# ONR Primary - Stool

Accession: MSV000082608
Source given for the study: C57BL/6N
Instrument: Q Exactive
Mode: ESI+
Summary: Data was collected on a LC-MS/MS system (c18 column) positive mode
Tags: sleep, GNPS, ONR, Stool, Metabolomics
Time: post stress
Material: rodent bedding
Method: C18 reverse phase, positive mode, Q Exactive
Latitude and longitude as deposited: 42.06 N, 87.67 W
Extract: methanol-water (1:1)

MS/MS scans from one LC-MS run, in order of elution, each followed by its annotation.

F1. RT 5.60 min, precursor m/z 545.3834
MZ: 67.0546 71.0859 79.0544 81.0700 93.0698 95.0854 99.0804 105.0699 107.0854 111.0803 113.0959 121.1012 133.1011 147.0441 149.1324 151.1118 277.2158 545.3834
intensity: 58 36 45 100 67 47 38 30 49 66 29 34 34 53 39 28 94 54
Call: Ion formula C33H53O6+; adduct and structure open.
Peaks:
545.3834 = precursor
277.2158 = C18H29O2+
151.1118 = C10H15O+
149.1324 = C11H17+
147.0441 = C9H7O2+
133.1011 = C10H13+
121.1012 = C9H13+
113.0959 = C7H13O+
111.0803 = C7H11O+
107.0854 = C8H11+
105.0699 = C8H9+
99.0804 = C6H11O+
95.0854 = C7H11+
93.0698 = C7H9+
81.0700 = C6H9+
79.0544 = C6H7+
71.0859 = C5H11+
67.0546 = C5H7+

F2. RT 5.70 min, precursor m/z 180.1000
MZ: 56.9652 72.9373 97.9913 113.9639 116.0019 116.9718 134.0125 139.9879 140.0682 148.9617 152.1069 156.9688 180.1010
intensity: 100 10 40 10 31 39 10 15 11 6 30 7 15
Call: Not annotated.

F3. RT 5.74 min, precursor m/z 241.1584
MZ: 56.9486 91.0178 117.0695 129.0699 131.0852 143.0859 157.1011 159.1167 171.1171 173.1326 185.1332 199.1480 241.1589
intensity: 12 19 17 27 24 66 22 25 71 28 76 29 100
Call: Ion formula C17H21O+; adduct and structure open.
Peaks:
241.1589 = precursor
199.1480 = C15H19+ (C2H2O lost)
185.1332 = C14H17+ (C3H4O lost)
173.1326 = C13H17+ (C4H4O lost)
171.1171 = C13H15+ (C4H6O lost)
159.1167 = C12H15+ (C5H6O lost)
157.1011 = C12H13+ (C5H8O lost)
143.0859 = C11H11+ (C6H10O lost)
131.0852 = C10H11+ (C7H10O lost)
129.0699 = C10H9+ (C7H12O lost)
117.0695 = C9H9+ (C8H12O lost)

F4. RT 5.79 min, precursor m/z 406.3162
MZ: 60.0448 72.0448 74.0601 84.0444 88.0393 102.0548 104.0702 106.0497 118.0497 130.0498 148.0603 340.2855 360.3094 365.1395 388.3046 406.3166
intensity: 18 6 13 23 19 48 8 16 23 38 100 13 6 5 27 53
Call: Likely formula C21H43NO6 ([M+H]+, ion C21H44NO6+).
Peaks:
406.3166 = precursor
388.3046 = C21H42NO5+ (H2O lost)
360.3094 = C20H42NO4+ (CH2O2 lost)
340.2855 = C20H38NO3+ (CH6O3 lost)
148.0603 = C5H10NO4+
130.0498 = C5H8NO3+
118.0497 = C4H8NO3+
106.0497 = C3H8NO3+
104.0702 = C4H10NO2+
102.0548 = C4H8NO2+
88.0393 = C3H6NO2+
84.0444 = C4H6NO+
74.0601 = C3H8NO+
72.0448 = C3H6NO+
60.0448 = C2H6NO+

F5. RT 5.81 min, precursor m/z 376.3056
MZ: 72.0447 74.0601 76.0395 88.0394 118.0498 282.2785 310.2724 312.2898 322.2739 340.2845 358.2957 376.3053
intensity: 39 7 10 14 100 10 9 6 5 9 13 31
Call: Ion formula C20H42NO5+; adduct and structure open. Likely class: Carboxylic acids and derivatives.
Peaks:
376.3053 = precursor
358.2957 = C20H40NO4+ (H2O lost)
340.2845 = C20H38NO3+ (2 H2O lost)
322.2739 = C20H36NO2+ (3 H2O lost)
312.2898 = C19H38NO2+ (CH2O2 + H2O lost)
282.2785 = C18H36NO+ (C2H6O4 lost)
118.0498 = C4H8NO3+
88.0394 = C3H6NO2+
76.0395 = C2H6NO2+
74.0601 = C3H8NO+
72.0447 = C3H6NO+

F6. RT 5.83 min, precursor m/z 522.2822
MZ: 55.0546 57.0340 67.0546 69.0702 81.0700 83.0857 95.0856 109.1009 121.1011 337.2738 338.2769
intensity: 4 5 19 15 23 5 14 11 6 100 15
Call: Ion formula C24H45NO9P+; adduct and structure open. Likely class: Glycerophospholipids.
Peaks:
337.2738 = C21H37O3+ (C3H8NO6P lost)
121.1011 = C9H13+
109.1009 = C8H13+
95.0856 = C7H11+
83.0857 = C6H11+
81.0700 = C6H9+
69.0702 = C5H9+
67.0546 = C5H7+
57.0340 = C3H5O+
55.0546 = C4H7+

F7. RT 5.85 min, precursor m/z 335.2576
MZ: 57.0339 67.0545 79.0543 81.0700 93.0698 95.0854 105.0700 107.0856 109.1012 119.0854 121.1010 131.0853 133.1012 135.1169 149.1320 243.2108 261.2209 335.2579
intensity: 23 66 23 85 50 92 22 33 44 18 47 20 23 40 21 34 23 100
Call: Ion formula C21H35O3+; adduct and structure open.
Peaks:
335.2579 = precursor
261.2209 = C18H29O+ (C3H6O2 lost)
243.2108 = C18H27+ (C3H8O3 lost)
149.1320 = C11H17+ (C10H18O3 lost)
135.1169 = C10H15+
133.1012 = C10H13+
131.0853 = C10H11+
121.1010 = C9H13+
119.0854 = C9H11+
109.1012 = C8H13+
107.0856 = C8H11+
105.0700 = C8H9+
95.0854 = C7H11+
93.0698 = C7H9+
81.0700 = C6H9+
79.0543 = C6H7+
67.0545 = C5H7+
57.0339 = C3H5O+

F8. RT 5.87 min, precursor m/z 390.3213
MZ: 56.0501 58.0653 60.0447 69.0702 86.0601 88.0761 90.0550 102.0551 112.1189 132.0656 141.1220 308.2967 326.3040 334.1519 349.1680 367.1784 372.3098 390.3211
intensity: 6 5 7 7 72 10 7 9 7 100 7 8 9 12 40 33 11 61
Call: Likely formula C21H43NO5 ([M+H]+, ion C21H44NO5+).
Peaks:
390.3211 = precursor
372.3098 = C21H42NO4+ (H2O lost)
326.3040 = C20H40NO2+ (CH2O2 + H2O lost)
132.0656 = C5H10NO3+
102.0551 = C4H8NO2+
90.0550 = C3H8NO2+
88.0761 = C4H10NO+
86.0601 = C4H8NO+
69.0702 = C5H9+
60.0447 = C2H6NO+
58.0653 = C3H8N+
56.0501 = C3H6N+

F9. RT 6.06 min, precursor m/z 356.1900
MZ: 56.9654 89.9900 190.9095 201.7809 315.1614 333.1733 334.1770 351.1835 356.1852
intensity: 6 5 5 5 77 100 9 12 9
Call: Not annotated.

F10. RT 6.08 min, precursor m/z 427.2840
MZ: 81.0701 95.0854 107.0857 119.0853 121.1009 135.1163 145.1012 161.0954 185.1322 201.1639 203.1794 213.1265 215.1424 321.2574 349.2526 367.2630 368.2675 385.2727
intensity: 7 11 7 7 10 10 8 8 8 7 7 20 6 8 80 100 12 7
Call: Ion formula C27H39O4+; adduct and structure open.
Peaks:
385.2727 = C25H37O3+ (C2H2O lost)
367.2630 = C25H35O2+ (C2H4O2 lost)
349.2526 = C25H33O+ (C2H6O3 lost)
321.2574 = C24H33+ (C3H6O4 lost)
215.1424 = C15H19O+
213.1265 = C15H17O+
203.1794 = C15H23+
201.1639 = C15H21+
185.1322 = C14H17+
161.0954 = C11H13O+
145.1012 = C11H13+
135.1163 = C10H15+
121.1009 = C9H13+
119.0853 = C9H11+
107.0857 = C8H11+
95.0854 = C7H11+
81.0701 = C6H9+

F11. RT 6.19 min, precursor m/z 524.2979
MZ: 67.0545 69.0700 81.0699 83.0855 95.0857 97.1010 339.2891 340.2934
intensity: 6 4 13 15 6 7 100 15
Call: Ion formula C24H47NO9P+; adduct and structure open.
Peaks:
339.2891 = C21H39O3+ (C3H8NO6P lost)
97.1010 = C7H13+
95.0857 = C7H11+
83.0855 = C6H11+
81.0699 = C6H9+
69.0700 = C5H9+
67.0545 = C5H7+

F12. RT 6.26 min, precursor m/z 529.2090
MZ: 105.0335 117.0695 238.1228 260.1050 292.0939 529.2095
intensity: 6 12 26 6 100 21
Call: [M+Na]+ of Asperphenamate (C32H30N2O4); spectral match. c1ccccc1C(=O)NC(COC(=O)C(Cc1ccccc1)NC(=O)c1ccccc1)Cc1ccccc1.
Peaks:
529.2095 = precursor
292.0939 = C16H15NNaO3+
260.1050 = C16H15NNaO+
238.1228 = C16H16NO+ from *CC(Cc1ccccc1)NC(=O)c1ccccc1
117.0695 = C9H9+
105.0335 = C7H5O+ benzoyl

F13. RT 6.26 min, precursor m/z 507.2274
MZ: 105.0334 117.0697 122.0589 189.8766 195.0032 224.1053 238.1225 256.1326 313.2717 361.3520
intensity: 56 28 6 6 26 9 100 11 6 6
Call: [M+H]+, C32H30N2O4, c1cccc(CC(NC(=O)c2ccccc2)C(=O)OCC(Cc2ccccc2)NC(=O)c2ccccc2)c1, Asperphenamate [level 2].
Peaks:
256.1326 = C16H18NO2+
238.1225 = C16H16NO+ from *CC(Cc1ccccc1)NC(=O)c1ccccc1
117.0697 = C9H9+
105.0334 = C7H5O+ benzoyl

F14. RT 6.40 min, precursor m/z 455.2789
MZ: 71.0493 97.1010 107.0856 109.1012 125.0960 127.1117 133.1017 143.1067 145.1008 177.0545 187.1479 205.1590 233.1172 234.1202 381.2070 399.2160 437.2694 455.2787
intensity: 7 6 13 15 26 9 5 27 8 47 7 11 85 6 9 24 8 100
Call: Ion formula C28H39O5+; adduct and structure open.
Peaks:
455.2787 = precursor
437.2694 = C28H37O4+ (H2O lost)
399.2160 = C24H31O5+ (C4H8 lost)
381.2070 = C24H29O4+ (C4H10O lost)
233.1172 = C14H17O3+
205.1590 = C14H21O+
187.1479 = C14H19+
177.0545 = C10H9O3+
145.1008 = C11H13+
143.1067 = C8H15O2+
133.1017 = C10H13+
127.1117 = C8H15O+
125.0960 = C8H13O+
109.1012 = C8H13+
107.0856 = C8H11+
97.1010 = C7H13+
71.0493 = C4H7O+

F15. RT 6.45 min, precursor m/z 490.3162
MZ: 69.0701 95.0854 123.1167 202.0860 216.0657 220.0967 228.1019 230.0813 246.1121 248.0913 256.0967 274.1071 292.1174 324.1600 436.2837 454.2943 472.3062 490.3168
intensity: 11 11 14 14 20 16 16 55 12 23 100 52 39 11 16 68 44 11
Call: C28H43NO6, [M+H]+, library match (level 2). SMILES CCC(C)CC(C)C=C(C)C1OC(c2c(O)c(C3(O)CCC(=O)CC3O)cn(C)c2=O)CCC1C. Belongs to Lipids and lipid-like molecules > Prenol lipids.
Peaks:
490.3168 = precursor
472.3062 = C28H42NO5+ (H2O lost)
454.2943 = C28H40NO4+ (2 H2O lost)
436.2837 = C28H38NO3+ (3 H2O lost)
292.1174 = C15H18NO5+ (C13H26O lost)
274.1071 = C15H16NO4+
256.0967 = C15H14NO3+
248.0913 = C13H14NO4+
246.1121 = C14H16NO3+
230.0813 = C13H12NO3+
228.1019 = C14H14NO2+
220.0967 = C12H14NO3+
216.0657 = C12H10NO3+
202.0860 = C12H12NO2+
123.1167 = C9H15+

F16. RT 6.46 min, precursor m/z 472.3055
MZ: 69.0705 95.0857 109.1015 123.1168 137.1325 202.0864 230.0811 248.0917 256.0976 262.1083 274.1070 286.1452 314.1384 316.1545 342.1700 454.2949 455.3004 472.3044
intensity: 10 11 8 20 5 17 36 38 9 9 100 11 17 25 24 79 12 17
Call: Ion formula C28H42NO5+; adduct and structure open. Likely class: Prenol lipids. Co-elutes with F15, which gives this ion as a fragment: possibly formed in the source.
Peaks:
472.3044 = precursor
454.2949 = C28H40NO4+ (H2O lost)
342.1700 = C20H24NO4+ (C8H18O lost)
316.1545 = C18H22NO4+ (C10H20O lost)
314.1384 = C18H20NO4+ (C10H22O lost)
274.1070 = C15H16NO4+ (C13H26O lost)
262.1083 = C14H16NO4+
256.0976 = C15H14NO3+
248.0917 = C13H14NO4+
230.0811 = C13H12NO3+
202.0864 = C12H12NO2+
137.1325 = C10H17+
123.1168 = C9H15+
109.1015 = C8H13+
95.0857 = C7H11+
69.0705 = C5H9+

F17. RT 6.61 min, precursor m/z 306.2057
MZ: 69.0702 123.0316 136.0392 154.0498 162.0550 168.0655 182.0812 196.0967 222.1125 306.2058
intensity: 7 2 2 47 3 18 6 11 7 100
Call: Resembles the [M+H]+ spectrum of 2-hydroxy-6,6a,8,10-tetramethyl-6,7,8,9,10,10a-hexahydroisochromeno[4,3-c]pyridin-1-one (CC1CC(C)C2c3c(ccn(O)c3=O)OC(C)C2(C)C1, m/z 278.1751); the precursor differs by +C2H4. That gives C18H27NO3 ([M+H]+). The scaffold is a hypothesis.
Peaks:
306.2058 = precursor
222.1125 = C12H16NO3+ (C6H12 lost)
196.0967 = C10H14NO3+ (C8H14 lost)
182.0812 = C9H12NO3+ (C9H16 lost)
168.0655 = C8H10NO3+ (C10H18 lost)
162.0550 = C9H8NO2+ (C9H20O lost)
154.0498 = C7H8NO3+ (C11H20 lost)
136.0392 = C7H6NO2+ (C11H22O lost)

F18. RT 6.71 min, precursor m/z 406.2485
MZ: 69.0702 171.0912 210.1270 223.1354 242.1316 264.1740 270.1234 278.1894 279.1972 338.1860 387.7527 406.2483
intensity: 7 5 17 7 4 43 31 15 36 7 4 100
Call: Ion formula C25H32N3O2+; adduct and structure open. Likely class: Carboxylic acids and derivatives.
Peaks:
406.2483 = precursor
338.1860 = C20H24N3O2+ (C5H8 lost)
279.1972 = C20H25N+•
278.1894 = C20H24N+ (C5H8N2O2 lost)
270.1234 = C15H16N3O2+ (C10H16 lost)
264.1740 = C19H22N+ (C6H10N2O2 lost)
223.1354 = C16H17N+•
210.1270 = C15H16N+ (C10H16N2O2 lost)
171.0912 = C11H11N2+
69.0702 = C5H9+

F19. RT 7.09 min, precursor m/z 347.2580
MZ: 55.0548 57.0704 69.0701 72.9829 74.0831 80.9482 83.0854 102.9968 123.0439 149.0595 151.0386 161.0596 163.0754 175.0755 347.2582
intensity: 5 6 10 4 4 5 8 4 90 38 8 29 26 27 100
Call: Ion formula C22H35O3+; adduct and structure open.
Peaks:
347.2582 = precursor
175.0755 = C11H11O2+ (C11H24O lost)
163.0754 = C10H11O2+ (C12H24O lost)
161.0596 = C10H9O2+ (C12H26O lost)
151.0386 = C8H7O3+ (C14H28 lost)
149.0595 = C9H9O2+ (C13H26O lost)
123.0439 = C7H7O2+
83.0854 = C6H11+
69.0701 = C5H9+
57.0704 = C4H9+
55.0548 = C4H7+

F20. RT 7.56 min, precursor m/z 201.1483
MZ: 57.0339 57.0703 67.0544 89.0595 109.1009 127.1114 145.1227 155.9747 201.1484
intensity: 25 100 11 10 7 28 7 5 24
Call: Ion formula C11H21O3+; adduct and structure open.
Peaks:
201.1484 = precursor
145.1227 = C8H17O2+ (C3H4O lost)
127.1114 = C8H15O+ (C3H6O2 lost)
109.1009 = C8H13+ (C3H8O3 lost)
67.0544 = C5H7+ (C6H14O3 lost)
57.0703 = C4H9+ (C7H12O3 lost)
57.0339 = C3H5O+ (C8H16O2 lost)

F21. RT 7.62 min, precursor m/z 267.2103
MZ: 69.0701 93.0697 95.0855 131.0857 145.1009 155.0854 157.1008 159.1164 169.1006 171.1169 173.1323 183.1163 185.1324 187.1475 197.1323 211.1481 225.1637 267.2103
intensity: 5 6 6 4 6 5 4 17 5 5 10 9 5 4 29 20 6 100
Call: Ion formula C20H27+; adduct and structure open.
Peaks:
267.2103 = precursor
225.1637 = C17H21+ (C3H6 lost)
211.1481 = C16H19+ (C4H8 lost)
197.1323 = C15H17+ (C5H10 lost)
187.1475 = C14H19+ (C6H8 lost)
185.1324 = C14H17+ (C6H10 lost)
183.1163 = C14H15+ (C6H12 lost)
173.1323 = C13H17+ (C7H10 lost)
171.1169 = C13H15+ (C7H12 lost)
169.1006 = C13H13+ (C7H14 lost)
159.1164 = C12H15+ (C8H12 lost)
157.1008 = C12H13+ (C8H14 lost)
155.0854 = C12H11+ (C8H16 lost)
145.1009 = C11H13+ (C9H14 lost)
131.0857 = C10H11+ (C10H16 lost)
95.0855 = C7H11+ (C13H16 lost)
93.0697 = C7H9+ (C13H18 lost)
69.0701 = C5H9+ (C15H18 lost)

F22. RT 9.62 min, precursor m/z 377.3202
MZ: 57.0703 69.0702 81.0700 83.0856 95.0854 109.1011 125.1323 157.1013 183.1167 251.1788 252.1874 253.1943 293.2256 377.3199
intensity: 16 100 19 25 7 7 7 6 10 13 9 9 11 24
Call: Ion formula C28H41+; adduct and structure open. Likely class: Steroids and steroid derivatives.
Peaks:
377.3199 = precursor
293.2256 = C22H29+ (C6H12 lost)
253.1943 = C19H25+ (C9H16 lost)
251.1788 = C19H23+ (C9H18 lost)
183.1167 = C14H15+ (C14H26 lost)
157.1013 = C12H13+
125.1323 = C9H17+
109.1011 = C8H13+
95.0854 = C7H11+
83.0856 = C6H11+
81.0700 = C6H9+
69.0702 = C5H9+
57.0703 = C4H9+

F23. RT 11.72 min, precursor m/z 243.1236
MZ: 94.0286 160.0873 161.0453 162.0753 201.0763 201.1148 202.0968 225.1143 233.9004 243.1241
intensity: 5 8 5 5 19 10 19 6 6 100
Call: Tentative composition C13H15N4O+.
Peaks:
243.1241 = precursor
225.1143 = C13H13N4+ (H2O lost)
202.0968 = C11H12N3O+ (C2H3N lost)
201.0763 = C10H9N4O+ (C3H6 lost)
161.0453 = C7H5N4O+ (C6H10 lost)
160.0873 = C9H10N3+ (C4H5NO lost)
94.0286 = C5H4NO+ (C8H11N3 lost)
